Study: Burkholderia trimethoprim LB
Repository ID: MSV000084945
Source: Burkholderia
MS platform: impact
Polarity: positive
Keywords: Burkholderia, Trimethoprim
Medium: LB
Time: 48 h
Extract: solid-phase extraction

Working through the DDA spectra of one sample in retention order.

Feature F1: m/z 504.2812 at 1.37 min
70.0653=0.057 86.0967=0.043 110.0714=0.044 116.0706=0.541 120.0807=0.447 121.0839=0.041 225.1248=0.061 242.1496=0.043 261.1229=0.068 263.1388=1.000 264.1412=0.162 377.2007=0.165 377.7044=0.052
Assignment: Likely formula C25H37N5O6 ([M+H]+, ion C25H38N5O6+).

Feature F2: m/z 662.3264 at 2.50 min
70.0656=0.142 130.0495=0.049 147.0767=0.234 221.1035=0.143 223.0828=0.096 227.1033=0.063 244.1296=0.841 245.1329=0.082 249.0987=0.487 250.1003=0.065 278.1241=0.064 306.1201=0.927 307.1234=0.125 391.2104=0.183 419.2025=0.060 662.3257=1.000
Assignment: Likely formula C29H43N9O9 ([M+H]+, ion C29H44N9O9+). Class: Polypeptides.
Structure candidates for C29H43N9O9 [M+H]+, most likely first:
  CC(C)CC(NC(=O)CNC(=O)C(Cc1cnc[nH]1)NC(=O)C1CCC(=O)N1)C(=O)N1CCCC1C(=O)NC(CCC(N)=O)C(=O)O (in silico): 12%
  CCC(C)C(NC(=O)CNC(=O)C(Cc1cnc[nH]1)NC(=O)C1CCC(=O)N1)C(=O)N1CCCC1C(=O)NC(CCC(N)=O)C(=O)O (in silico): 9%
  not listed: 79%

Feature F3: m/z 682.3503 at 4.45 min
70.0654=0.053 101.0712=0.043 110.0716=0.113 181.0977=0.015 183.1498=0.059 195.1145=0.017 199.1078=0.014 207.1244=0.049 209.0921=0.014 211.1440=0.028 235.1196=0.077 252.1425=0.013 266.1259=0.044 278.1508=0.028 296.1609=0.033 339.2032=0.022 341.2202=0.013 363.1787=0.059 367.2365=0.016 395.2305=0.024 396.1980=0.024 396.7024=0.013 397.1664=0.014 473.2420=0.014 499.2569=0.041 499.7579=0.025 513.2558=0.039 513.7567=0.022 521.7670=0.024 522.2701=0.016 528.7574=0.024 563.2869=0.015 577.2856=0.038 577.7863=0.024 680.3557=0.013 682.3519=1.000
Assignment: Level 4: C38H44FN7O4 | [M+H]+.

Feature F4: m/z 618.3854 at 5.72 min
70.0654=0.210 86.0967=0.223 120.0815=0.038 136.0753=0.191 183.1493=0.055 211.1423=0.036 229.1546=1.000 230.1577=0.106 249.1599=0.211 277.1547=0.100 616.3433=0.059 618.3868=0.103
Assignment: Likely formula C32H51N5O7 ([M+H]+, ion C32H52N5O7+). Class: Polypeptides.

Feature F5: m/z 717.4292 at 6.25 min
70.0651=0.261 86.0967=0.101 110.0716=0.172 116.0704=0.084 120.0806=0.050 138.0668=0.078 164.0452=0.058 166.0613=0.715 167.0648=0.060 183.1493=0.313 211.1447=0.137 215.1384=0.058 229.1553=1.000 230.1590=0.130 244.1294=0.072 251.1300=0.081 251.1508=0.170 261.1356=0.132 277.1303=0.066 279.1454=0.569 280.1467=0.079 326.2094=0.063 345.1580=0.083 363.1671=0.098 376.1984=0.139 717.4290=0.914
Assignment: Ion formula C35H57N8O8+; adduct and structure open.

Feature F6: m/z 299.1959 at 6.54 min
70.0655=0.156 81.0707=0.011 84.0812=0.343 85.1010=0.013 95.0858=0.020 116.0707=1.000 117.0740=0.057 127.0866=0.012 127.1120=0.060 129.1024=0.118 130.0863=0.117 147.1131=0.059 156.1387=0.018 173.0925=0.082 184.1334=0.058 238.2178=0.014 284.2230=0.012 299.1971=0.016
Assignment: Ion formula C15H27N2O4+; adduct and structure open. Class: Carboxylic acids and derivatives.

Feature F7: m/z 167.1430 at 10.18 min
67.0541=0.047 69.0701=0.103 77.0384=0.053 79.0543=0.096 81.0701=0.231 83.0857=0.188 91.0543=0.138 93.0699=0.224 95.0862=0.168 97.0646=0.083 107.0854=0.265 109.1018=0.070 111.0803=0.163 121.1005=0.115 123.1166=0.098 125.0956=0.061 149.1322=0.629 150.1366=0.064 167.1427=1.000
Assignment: Ion formula C11H19O+; adduct and structure open.

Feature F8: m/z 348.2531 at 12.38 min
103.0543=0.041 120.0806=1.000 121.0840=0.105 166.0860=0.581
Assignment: Ion formula C21H34NO3+; adduct and structure open.

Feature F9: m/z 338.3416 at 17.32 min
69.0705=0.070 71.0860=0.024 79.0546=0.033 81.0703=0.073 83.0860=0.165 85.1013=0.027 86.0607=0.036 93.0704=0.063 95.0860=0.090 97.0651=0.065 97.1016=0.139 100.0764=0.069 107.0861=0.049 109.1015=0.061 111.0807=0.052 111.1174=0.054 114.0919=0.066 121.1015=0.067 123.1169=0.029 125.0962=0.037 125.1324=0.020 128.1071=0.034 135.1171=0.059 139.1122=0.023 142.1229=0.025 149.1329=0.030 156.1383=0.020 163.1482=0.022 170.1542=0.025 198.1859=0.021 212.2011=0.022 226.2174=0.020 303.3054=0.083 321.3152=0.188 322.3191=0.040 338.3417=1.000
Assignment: Ion formula C22H44NO+; adduct and structure open. Class: Fatty Acyls.
